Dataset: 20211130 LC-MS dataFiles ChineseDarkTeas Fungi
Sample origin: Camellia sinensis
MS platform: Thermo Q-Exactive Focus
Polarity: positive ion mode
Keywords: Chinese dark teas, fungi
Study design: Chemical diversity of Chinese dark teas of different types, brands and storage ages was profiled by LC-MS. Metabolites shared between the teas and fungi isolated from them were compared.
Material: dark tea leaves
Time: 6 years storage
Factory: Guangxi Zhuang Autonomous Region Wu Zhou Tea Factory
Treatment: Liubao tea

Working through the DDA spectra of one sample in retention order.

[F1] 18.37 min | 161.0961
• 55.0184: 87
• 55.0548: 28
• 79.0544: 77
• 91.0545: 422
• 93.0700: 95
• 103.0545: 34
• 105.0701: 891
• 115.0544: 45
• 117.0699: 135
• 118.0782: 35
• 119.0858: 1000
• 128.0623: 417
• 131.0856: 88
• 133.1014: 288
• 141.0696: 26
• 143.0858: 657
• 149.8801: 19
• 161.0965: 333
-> Composition C11H13O+; not identified further. Confidence 1.00.
Annotated peaks: 55.0184 C3H3O+ (loss of C8H10); 79.0544 C6H7+ (loss of C5H6O); 91.0545 C7H7+ (loss of C4H6O); 93.0700 C7H9+ (loss of C4H4O); 105.0701 C8H9+ (loss of C3H4O); 115.0544 C9H7+ (loss of C2H6O); 117.0699 C9H9+ (loss of C2H4O); 119.0858 C9H11+ (loss of C2H2O); 128.0623 C10H8+•; 131.0856 C10H11+ (loss of CH2O); 133.1014 C10H13+ (loss of CO); 143.0858 C11H11+ (loss of H2O); 161.0965 C11H13O+ precursor

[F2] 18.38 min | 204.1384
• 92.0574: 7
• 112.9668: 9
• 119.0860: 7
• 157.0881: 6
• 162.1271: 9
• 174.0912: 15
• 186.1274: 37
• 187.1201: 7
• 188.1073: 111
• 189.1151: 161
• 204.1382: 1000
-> Ion C13H18NO+, likely [M+H]+ of C13H17NO; structure open. Confidence 0.85.
Annotated peaks: 119.0860 C9H11+ (loss of C4H7NO); 162.1271 C11H16N+ (loss of C2H2O); 174.0912 C11H12NO+ (loss of C2H6); 186.1274 C13H16N+ (loss of H2O); 188.1073 C12H14NO+ (loss of CH4); 189.1151 C12H15NO+•; 204.1382 C13H18NO+ precursor

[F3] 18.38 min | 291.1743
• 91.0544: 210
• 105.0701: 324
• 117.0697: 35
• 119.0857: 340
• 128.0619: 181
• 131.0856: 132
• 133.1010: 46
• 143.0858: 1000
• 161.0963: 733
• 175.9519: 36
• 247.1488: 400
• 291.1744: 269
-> Tentative composition C21H23O+. Confidence 0.85.
Annotated peaks: 91.0544 C7H7+; 105.0701 C8H9+ (loss of C13H14O); 119.0857 C9H11+ (loss of C12H12O); 128.0619 C10H8+•; 131.0856 C10H11+ (loss of C11H12O); 133.1010 C10H13+ (loss of C11H10O); 143.0858 C11H11+ (loss of C10H12O); 161.0963 C11H13O+ (loss of C10H10); 247.1488 C19H19+ (loss of C2H4O); 291.1744 C21H23O+ precursor

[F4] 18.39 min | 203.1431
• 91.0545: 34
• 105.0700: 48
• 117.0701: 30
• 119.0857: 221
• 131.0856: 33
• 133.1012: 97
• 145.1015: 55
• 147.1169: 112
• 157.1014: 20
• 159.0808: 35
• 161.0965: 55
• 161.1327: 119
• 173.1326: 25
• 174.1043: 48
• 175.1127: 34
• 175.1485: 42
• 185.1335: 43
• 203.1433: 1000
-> Composition C14H19O+; not identified further. Confidence 1.00.
Annotated peaks: 91.0545 C7H7+ (loss of C7H12O); 105.0700 C8H9+ (loss of C6H10O); 117.0701 C9H9+ (loss of C5H10O); 119.0857 C9H11+ (loss of C5H8O); 131.0856 C10H11+ (loss of C4H8O); 133.1012 C10H13+ (loss of C4H6O); 145.1015 C11H13+ (loss of C3H6O); 147.1169 C11H15+ (loss of C3H4O); 157.1014 C12H13+ (loss of C2H6O); 159.0808 C11H11O+ (loss of C3H8); 161.0965 C11H13O+ (loss of C3H6); 161.1327 C12H17+ (loss of C2H2O); 173.1326 C13H17+ (loss of CH2O); 174.1043 C12H14O+•; 175.1127 C12H15O+ (loss of C2H4); 175.1485 C13H19+ (loss of CO); 185.1335 C14H17+ (loss of H2O); 203.1433 C14H19O+ precursor

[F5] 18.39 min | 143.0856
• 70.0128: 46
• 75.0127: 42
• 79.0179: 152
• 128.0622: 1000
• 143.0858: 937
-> Composition C11H11+; not identified further. Confidence 0.95.
Annotated peaks: 128.0622 C10H8+•; 143.0858 C11H11+ precursor

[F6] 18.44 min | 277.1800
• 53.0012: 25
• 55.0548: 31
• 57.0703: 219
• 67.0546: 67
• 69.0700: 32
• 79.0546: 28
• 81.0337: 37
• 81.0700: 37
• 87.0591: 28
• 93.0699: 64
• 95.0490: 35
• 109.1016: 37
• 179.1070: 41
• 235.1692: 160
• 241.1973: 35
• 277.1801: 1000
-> Composition C17H25O3+; not identified further. Confidence 1.00.
Annotated peaks: 55.0548 C4H7+; 57.0703 C4H9+; 67.0546 C5H7+; 69.0700 C5H9+; 79.0546 C6H7+ (loss of C11H18O3); 81.0337 C5H5O+ (loss of C12H20O2); 81.0700 C6H9+ (loss of C11H16O3); 93.0699 C7H9+ (loss of C10H16O3); 95.0490 C6H7O+ (loss of C11H18O2); 109.1016 C8H13+ (loss of C9H12O3); 179.1070 C11H15O2+ (loss of C6H10O); 235.1692 C15H23O2+ (loss of C2H2O); 277.1801 C17H25O3+ precursor

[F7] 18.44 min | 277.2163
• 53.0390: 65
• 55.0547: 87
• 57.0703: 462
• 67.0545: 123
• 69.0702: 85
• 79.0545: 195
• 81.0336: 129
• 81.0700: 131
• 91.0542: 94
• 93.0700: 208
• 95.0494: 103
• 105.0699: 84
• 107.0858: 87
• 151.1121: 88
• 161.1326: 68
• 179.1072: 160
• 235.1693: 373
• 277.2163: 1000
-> Composition C18H29O2+; not identified further. Confidence 1.00.
Annotated peaks: 53.0390 C4H5+; 55.0547 C4H7+; 57.0703 C4H9+; 67.0545 C5H7+; 69.0702 C5H9+; 79.0545 C6H7+ (loss of C12H22O2); 81.0336 C5H5O+ (loss of C13H24O); 81.0700 C6H9+ (loss of C12H20O2); 91.0542 C7H7+ (loss of C11H22O2); 93.0700 C7H9+ (loss of C11H20O2); 95.0494 C6H7O+ (loss of C12H22O); 105.0699 C8H9+ (loss of C10H20O2); 107.0858 C8H11+ (loss of C10H18O2); 151.1121 C10H15O+ (loss of C8H14O); 161.1326 C12H17+ (loss of C6H12O2); 179.1072 C11H15O2+ (loss of C7H14); 235.1693 C15H23O2+ (loss of C3H6); 277.2163 C18H29O2+ precursor

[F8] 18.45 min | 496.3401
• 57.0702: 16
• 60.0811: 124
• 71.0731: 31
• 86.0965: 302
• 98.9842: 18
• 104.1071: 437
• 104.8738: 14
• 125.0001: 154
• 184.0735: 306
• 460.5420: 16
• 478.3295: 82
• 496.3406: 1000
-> Fragments are those of a lysophosphatidylcholine. Mass fits LPC 16:0, C24H50NO7P, as [M+H]+. Branching and the place of the chain on the backbone are not determined.
Annotated peaks: 60.0811 C3H10N+; 86.0965 C5H12N+; 98.9842 H4O4P+; 104.1071 C5H14NO+; 125.0001 C2H6O4P+; 184.0735 C5H15NO4P+; 478.3295 C24H49NO6P+ (loss of H2O); 496.3406 C24H51NO7P+ precursor
